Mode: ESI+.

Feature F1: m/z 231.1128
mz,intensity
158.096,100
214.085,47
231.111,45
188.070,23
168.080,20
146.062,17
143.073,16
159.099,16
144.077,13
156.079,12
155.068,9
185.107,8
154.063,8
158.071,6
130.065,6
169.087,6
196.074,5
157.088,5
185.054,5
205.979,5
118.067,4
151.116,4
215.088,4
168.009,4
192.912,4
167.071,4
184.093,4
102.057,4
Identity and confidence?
Tentative: Tetrahydroharman-3-carboxylic acid (C13H14N2O2, [M+H]+), CC1NC(C(=O)O)Cc2c1[nH]c1ccccc21, or a close isomer. (Alkaloids and derivatives > Harmala alkaloids). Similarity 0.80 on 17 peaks. Eluted at 130 s.
Peak formulas, by exact mass: 231.111: precursor | 214.085: C13H12NO2+ (NH3 lost) | 196.074: C13H10NO+ (H2O + NH3 lost) | 188.070: C11H10NO2+ (C2H5N lost) | 185.107: C12H13N2+ (CH2O2 lost) | 168.080: C12H10N+ (CH5NO2 lost) | 158.096: C11H12N+ (C2H3NO2 lost) | 143.073: C10H9N+• | 130.065: C9H8N+

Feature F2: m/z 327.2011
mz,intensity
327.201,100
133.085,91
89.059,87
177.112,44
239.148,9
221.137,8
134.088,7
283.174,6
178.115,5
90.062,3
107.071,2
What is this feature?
Ion formula C14H31O8+; adduct and structure open. Class: Organooxygen compounds. Confidence 1.00. Eluted at 139 s.
Peak formulas, by exact mass: 327.201: precursor | 283.174: C12H27O7+ (C2H4O lost) | 239.148: C10H23O6+ (C4H8O2 lost) | 221.137: C10H21O5+ | 177.112: C8H17O4+ | 133.085: C6H13O3+ | 89.059: C4H9O2+

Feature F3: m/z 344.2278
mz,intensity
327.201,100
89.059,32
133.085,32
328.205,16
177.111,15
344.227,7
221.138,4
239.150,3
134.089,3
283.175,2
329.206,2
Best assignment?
heptaethylene glycol, OCCOCCOCCOCCOCCOCCOCCO; C14H30O8, [M+NH4]+. No standard was run. Class: Organooxygen compounds. Confidence 0.97. Eluted at 139 s.
Ranked candidates for C14H30O8 [M+NH4]+: heptaethylene glycol, OCCOCCOCCOCCOCCOCCOCCO: 97% | other: 3%
Peak formulas, by exact mass: 344.227: precursor | 327.201: C14H31O8+ (NH3 lost) | 177.111: C8H17O4+ | 133.085: C6H13O3+ | 89.059: C4H9O2+

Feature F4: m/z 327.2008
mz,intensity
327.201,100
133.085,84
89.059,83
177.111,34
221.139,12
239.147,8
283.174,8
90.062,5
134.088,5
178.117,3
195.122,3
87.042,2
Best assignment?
Ion formula C14H31O8+; adduct and structure open. Class: Organooxygen compounds. Confidence 1.00. Eluted at 140 s.
Peak formulas, by exact mass: 327.201: precursor | 283.174: C12H27O7+ (C2H4O lost) | 239.147: C10H23O6+ (C4H8O2 lost) | 221.139: C10H21O5+ | 177.111: C8H17O4+ | 133.085: C6H13O3+ | 89.059: C4H9O2+

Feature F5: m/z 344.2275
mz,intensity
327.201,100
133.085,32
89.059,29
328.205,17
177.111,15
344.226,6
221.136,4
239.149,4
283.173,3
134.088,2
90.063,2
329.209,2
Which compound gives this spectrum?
heptaethylene glycol, OCCOCCOCCOCCOCCOCCOCCO; C14H30O8, [M+NH4]+. No standard was run. Class: Organooxygen compounds. Confidence 0.97. Eluted at 140 s.
Ranked candidates for C14H30O8 [M+NH4]+: heptaethylene glycol, OCCOCCOCCOCCOCCOCCOCCO: 97% | other: 3%
Peak formulas, by exact mass: 344.226: precursor | 327.201: C14H31O8+ (NH3 lost) | 177.111: C8H17O4+ | 133.085: C6H13O3+ | 89.059: C4H9O2+

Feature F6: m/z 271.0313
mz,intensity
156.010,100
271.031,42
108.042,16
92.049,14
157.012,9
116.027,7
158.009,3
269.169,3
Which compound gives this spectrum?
Level 2: sulfamethizole | C9H10N4O2S2 | [M+H]+ | Cc1nnc(NS(=O)(=O)c2ccc(N)cc2)s1. Compound class: Benzene and substituted derivatives. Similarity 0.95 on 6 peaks. Eluted at 146 s.
Peak formulas, by exact mass: 271.031: precursor | 158.009: C6H8NS2+ | 156.010: C6H6NO2S+ | 116.027: C3H6N3S+ | 108.042: C4H4N4+• | 92.049: C6H6N+

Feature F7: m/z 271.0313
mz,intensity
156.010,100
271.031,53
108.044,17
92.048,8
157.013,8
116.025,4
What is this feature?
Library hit: sulfamethizole; C9H10N4O2S2; [M+H]+; Cc1nnc(NS(=O)(=O)c2ccc(N)cc2)s1. (Benzenoids > Benzene and substituted derivatives). Eluted at 147 s.
Peak formulas, by exact mass: 271.031: precursor | 108.044: C6H6NO+

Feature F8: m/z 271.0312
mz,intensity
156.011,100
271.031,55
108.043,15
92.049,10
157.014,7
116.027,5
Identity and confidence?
C9H10N4O2S2, seen as [M+H]+. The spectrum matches sulfamethizole, Cc1nnc(NS(=O)(=O)c2ccc(N)cc2)s1 (MSI level 2). Stereochemistry is not determined. (Benzenoids > Benzene and substituted derivatives). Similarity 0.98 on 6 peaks. Eluted at 148 s.
Peak formulas, by exact mass: 271.031: precursor | 156.011: C6H6NO2S+ | 116.027: C3H6N3S+ | 108.043: C6H6NO+ | 92.049: C6H6N+

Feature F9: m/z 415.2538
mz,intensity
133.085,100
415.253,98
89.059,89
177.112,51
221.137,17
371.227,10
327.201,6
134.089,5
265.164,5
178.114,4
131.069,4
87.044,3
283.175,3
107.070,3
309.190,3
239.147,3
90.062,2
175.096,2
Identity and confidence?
Putatively Nonaethylene glycol (C18H38O10, [M+H]+): OCCOCCOCCOCCOCCOCCOCCOCCOCCO. Class: Organic oxygen compounds / Organooxygen compounds. Eluted at 156 s.
Peak formulas, by exact mass: 415.253: precursor | 371.227: C16H35O9+ (C2H4O lost) | 327.201: C14H31O8+ (C4H8O2 lost) | 309.190: C14H29O7+ | 283.175: C12H27O7+ | 265.164: C12H25O6+ | 239.147: C10H23O6+ | 221.137: C10H21O5+ | 177.112: C8H17O4+ | 175.096: C8H15O4+ | 133.085: C6H13O3+ | 131.069: C6H11O3+ | 107.070: C4H11O3+ | 89.059: C4H9O2+ | 87.044: C4H7O2+

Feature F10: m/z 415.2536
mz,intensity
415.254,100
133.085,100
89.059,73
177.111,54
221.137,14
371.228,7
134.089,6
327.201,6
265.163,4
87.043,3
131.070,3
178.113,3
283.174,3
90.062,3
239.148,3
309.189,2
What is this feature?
Neutral formula C18H38O10 ([M+H]+); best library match Nonaethylene glycol, SMILES OCCOCCOCCOCCOCCOCCOCCOCCOCCO. No standard was run, so an isomer is possible. Compound class: Organic oxygen compounds > Organooxygen compounds. Eluted at 157 s.
Peak formulas, by exact mass: 415.254: precursor | 371.228: C16H35O9+ (C2H4O lost) | 327.201: C14H31O8+ (C4H8O2 lost) | 309.189: C14H29O7+ | 283.174: C12H27O7+ | 265.163: C12H25O6+ | 239.148: C10H23O6+ | 221.137: C10H21O5+ | 177.111: C8H17O4+ | 133.085: C6H13O3+ | 131.070: C6H11O3+ | 89.059: C4H9O2+ | 87.043: C4H7O2+

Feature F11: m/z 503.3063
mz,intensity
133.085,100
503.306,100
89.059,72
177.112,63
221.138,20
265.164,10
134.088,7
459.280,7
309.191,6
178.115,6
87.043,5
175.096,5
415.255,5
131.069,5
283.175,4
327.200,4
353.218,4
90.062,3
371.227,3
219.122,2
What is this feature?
C22H46O12, seen as [M+H]+. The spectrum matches undecaethylene glycol, OCCOCCOCCOCCOCCOCCOCCOCCOCCOCCOCCO (MSI level 2). Belongs to Organic oxygen compounds / Organooxygen compounds. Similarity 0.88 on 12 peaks. Eluted at 168 s.
Peak formulas, by exact mass: 503.306: precursor | 459.280: C20H43O11+ (C2H4O lost) | 327.200: C14H31O8+ | 283.175: C12H27O7+ | 265.164: C12H25O6+ | 221.138: C10H21O5+ | 177.112: C8H17O4+ | 175.096: C8H15O4+ | 133.085: C6H13O3+ | 131.069: C6H11O3+ | 89.059: C4H9O2+ | 87.043: C4H7O2+

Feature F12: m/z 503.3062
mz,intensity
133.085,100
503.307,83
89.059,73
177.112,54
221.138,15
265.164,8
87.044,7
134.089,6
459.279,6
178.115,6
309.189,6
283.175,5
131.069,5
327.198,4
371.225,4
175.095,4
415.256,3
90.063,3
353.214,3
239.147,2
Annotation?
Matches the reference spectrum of undecaethylene glycol. Formula C22H46O12, ion [M+H]+, structure OCCOCCOCCOCCOCCOCCOCCOCCOCCOCCOCCO. Stereochemistry is not determined. Belongs to Organic oxygen compounds / Organooxygen compounds. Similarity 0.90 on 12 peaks. Eluted at 170 s.
Peak formulas, by exact mass: 503.307: precursor | 283.175: C12H27O7+ | 265.164: C12H25O6+ | 239.147: C10H23O6+ | 221.138: C10H21O5+ | 177.112: C8H17O4+ | 175.095: C8H15O4+ | 133.085: C6H13O3+ | 89.059: C4H9O2+ | 87.044: C4H7O2+

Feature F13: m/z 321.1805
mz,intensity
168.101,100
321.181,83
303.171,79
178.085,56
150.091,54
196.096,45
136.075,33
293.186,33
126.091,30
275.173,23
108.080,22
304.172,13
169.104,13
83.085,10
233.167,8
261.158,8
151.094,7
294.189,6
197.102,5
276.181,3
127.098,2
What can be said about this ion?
Likely formula C17H24N2O4 ([M+H]+, ion C17H25N2O4+). Confidence 0.91. Eluted at 208 s.
Peak formulas, by exact mass: 321.181: precursor | 303.171: C17H23N2O3+ (H2O lost) | 293.186: C16H25N2O3+ (CO lost) | 261.158: C15H21N2O2+ (C2H4O2 lost) | 196.096: C10H14NO3+ | 178.085: C10H12NO2+ | 168.101: C9H14NO2+ | 150.091: C9H12NO+ | 136.075: C8H10NO+ | 126.091: C7H12NO+ | 108.080: C7H10N+ | 83.085: C6H11+

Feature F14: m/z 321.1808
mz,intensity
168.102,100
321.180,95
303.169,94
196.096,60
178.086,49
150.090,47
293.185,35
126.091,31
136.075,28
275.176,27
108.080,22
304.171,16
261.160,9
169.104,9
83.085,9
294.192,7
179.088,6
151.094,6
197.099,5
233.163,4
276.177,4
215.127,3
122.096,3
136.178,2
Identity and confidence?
Likely formula C17H24N2O4 ([M+H]+, ion C17H25N2O4+). Confidence 0.91. Eluted at 209 s.
Peak formulas, by exact mass: 321.180: precursor | 303.169: C17H23N2O3+ (H2O lost) | 293.185: C16H25N2O3+ (CO lost) | 275.176: C16H23N2O2+ (CH2O2 lost) | 261.160: C15H21N2O2+ (C2H4O2 lost) | 196.096: C10H14NO3+ | 178.086: C10H12NO2+ | 168.102: C9H14NO2+ | 150.090: C9H12NO+ | 136.075: C8H10NO+ | 126.091: C7H12NO+ | 108.080: C7H10N+ | 83.085: C6H11+

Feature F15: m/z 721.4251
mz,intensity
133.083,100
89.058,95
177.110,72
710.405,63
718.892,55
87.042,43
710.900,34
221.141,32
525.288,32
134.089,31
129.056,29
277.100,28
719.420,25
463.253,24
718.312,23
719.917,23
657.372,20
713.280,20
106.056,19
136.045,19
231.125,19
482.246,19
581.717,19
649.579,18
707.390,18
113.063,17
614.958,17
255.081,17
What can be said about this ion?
Not annotated. Eluted at 211 s.

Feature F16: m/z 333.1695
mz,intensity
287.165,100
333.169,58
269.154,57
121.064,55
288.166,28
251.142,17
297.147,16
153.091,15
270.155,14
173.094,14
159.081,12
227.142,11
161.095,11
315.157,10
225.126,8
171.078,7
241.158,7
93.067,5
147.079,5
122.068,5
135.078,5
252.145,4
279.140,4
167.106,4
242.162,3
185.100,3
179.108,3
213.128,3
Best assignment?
Likely formula C19H24O5 ([M+H]+, ion C19H25O5+). Confidence 1.00. Eluted at 217 s.
Peak formulas, by exact mass: 333.169: precursor | 315.157: C19H23O4+ (H2O lost) | 297.147: C19H21O3+ (2 H2O lost) | 287.165: C18H23O3+ (CH2O2 lost) | 269.154: C18H21O2+ (CH2O2 + H2O lost) | 251.142: C18H19O+ (CH6O4 lost) | 241.158: C17H21O+ (C2H4O4 lost) | 227.142: C16H19O+ | 225.126: C16H17O+ | 167.106: C10H15O2+ | 159.081: C11H11O+ | 153.091: C9H13O2+ | 121.064: C8H9O+

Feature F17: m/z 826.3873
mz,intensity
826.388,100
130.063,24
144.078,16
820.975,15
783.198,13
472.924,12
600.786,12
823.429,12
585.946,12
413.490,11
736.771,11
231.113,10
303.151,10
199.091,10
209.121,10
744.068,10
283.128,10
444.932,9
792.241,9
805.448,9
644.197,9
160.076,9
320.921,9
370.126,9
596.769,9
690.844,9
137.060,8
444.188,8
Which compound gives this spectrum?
No confident match or formula. Eluted at 219 s.

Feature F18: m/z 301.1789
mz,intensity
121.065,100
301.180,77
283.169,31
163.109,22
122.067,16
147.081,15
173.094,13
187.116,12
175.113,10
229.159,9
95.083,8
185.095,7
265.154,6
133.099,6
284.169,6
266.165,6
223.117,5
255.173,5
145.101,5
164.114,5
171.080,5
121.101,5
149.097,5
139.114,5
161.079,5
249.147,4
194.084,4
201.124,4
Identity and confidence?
Ion formula C19H25O3+; adduct and structure open. Confidence 1.00. Eluted at 220 s.
Ranked candidates for C19H24O3 [M+H]+: CC12C=CC(=O)C=C1CCC1C2CCC2(CO)C(=O)CCC12 (in silico): 5% | CC12C=CC(=O)C=C1CCC1C2C(O)CC2(C)C(=O)CCC12: 5% | CC12C=CC(=O)C=C1CCC1C2CCC2(C)C(=O)C(O)CC12 (in silico): 3% | CC12C=CC(=O)C=C1CCC1C2CCC2(C=O)C(O)CCC12: 3% | other: 84%
Peak formulas, by exact mass: 301.180: precursor | 283.169: C19H23O2+ (H2O lost) | 255.173: C18H23O+ (CH2O2 lost) | 249.147: C15H21O3+ (C4H4 lost) | 229.159: C16H21O+ (C3H4O2 lost) | 185.095: C13H13O+ | 171.080: C12H11O+ | 147.081: C10H11O+ | 145.101: C11H13+ | 121.101: C9H13+ | 121.065: C8H9O+

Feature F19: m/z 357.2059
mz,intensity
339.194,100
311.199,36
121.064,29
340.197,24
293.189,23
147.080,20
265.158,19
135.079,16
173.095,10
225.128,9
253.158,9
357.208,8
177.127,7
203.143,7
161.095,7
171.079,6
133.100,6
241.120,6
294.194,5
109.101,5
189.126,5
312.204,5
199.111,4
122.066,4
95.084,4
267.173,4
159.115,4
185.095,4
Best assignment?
Ion formula C22H29O4+; adduct and structure open. Class: Steroids and steroid derivatives. Confidence 1.00. Eluted at 246 s.
Peak formulas, by exact mass: 357.208: precursor | 339.194: C22H27O3+ (H2O lost) | 311.199: C21H27O2+ (CH2O2 lost) | 293.189: C21H25O+ (CH2O2 + H2O lost) | 267.173: C19H23O+ (C3H6O3 lost) | 265.158: C19H21O+ (C3H8O3 lost) | 253.158: C18H21O+ | 241.120: C16H17O2+ | 225.128: C16H17O+ | 203.143: C14H19O+ | 199.111: C14H15O+ | 189.126: C13H17O+ | 177.127: C12H17O+ | 173.095: C12H13O+ | 171.079: C12H11O+ | 161.095: C11H13O+ | 147.080: C10H11O+ | 135.079: C9H11O+ | 133.100: C10H13+ | 121.064: C8H9O+ | 109.101: C8H13+

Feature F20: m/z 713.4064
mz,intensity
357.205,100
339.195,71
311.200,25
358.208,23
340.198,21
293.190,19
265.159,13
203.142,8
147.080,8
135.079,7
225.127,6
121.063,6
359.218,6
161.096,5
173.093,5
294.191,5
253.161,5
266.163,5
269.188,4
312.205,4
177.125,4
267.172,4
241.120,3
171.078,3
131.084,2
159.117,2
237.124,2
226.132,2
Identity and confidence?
Ion formula C44H57O8+; adduct and structure open. Class: Steroids and steroid derivatives. Confidence 0.94. Eluted at 246 s.
Peak formulas, by exact mass: 357.205: C22H29O4+ | 339.195: C22H27O3+ | 311.200: C21H27O2+ | 293.190: C21H25O+ | 269.188: C19H25O+ | 265.159: C19H21O+ | 225.127: C16H17O+ | 203.142: C14H19O+ | 161.096: C11H13O+ | 147.080: C10H11O+

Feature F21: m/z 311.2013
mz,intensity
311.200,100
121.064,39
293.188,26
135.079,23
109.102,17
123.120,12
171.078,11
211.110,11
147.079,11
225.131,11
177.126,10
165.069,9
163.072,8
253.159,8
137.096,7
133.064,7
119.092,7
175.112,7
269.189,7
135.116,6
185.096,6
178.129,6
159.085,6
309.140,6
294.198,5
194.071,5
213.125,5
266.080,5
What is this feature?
Ion formula C21H27O2+; adduct and structure open. Class: Steroids and steroid derivatives. Possibly formed in the source. Confidence 0.97. Eluted at 246 s.
Peak formulas, by exact mass: 311.200: precursor | 294.198: C21H26O+• | 293.188: C21H25O+ (H2O lost) | 269.189: C19H25O+ (C2H2O lost) | 253.159: C18H21O+ (C3H6O lost) | 211.110: C15H15O+ | 185.096: C13H13O+ | 177.126: C12H17O+ | 175.112: C12H15O+ | 165.069: C13H9+ | 137.096: C9H13O+ | 135.116: C10H15+ | 135.079: C9H11O+ | 133.064: C9H9O+ | 121.064: C8H9O+ | 109.102: C8H13+

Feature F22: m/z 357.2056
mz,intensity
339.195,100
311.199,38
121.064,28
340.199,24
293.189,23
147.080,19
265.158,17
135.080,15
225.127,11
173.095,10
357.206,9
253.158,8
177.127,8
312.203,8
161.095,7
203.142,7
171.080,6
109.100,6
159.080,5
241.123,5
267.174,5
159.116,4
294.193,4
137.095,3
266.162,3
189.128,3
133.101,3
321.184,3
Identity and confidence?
Ion formula C22H29O4+; adduct and structure open. Class: Steroids and steroid derivatives. Confidence 1.00. Eluted at 247 s.
Peak formulas, by exact mass: 357.206: precursor | 339.195: C22H27O3+ (H2O lost) | 311.199: C21H27O2+ (CH2O2 lost) | 293.189: C21H25O+ (CH2O2 + H2O lost) | 267.174: C19H23O+ (C3H6O3 lost) | 265.158: C19H21O+ (C3H8O3 lost) | 253.158: C18H21O+ | 241.123: C16H17O2+ | 225.127: C16H17O+ | 203.142: C14H19O+ | 177.127: C12H17O+ | 173.095: C12H13O+ | 171.080: C12H11O+ | 161.095: C11H13O+ | 159.116: C12H15+ | 159.080: C11H11O+ | 147.080: C10H11O+ | 135.080: C9H11O+ | 121.064: C8H9O+

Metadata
Source: Homo sapiens
Mass spectrometer: maXis
Study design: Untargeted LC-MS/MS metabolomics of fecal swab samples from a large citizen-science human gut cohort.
Material: feces
Clinical group: healthy
Extract: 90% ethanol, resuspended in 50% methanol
Dataset: AmericanGut3K dataset
Accession: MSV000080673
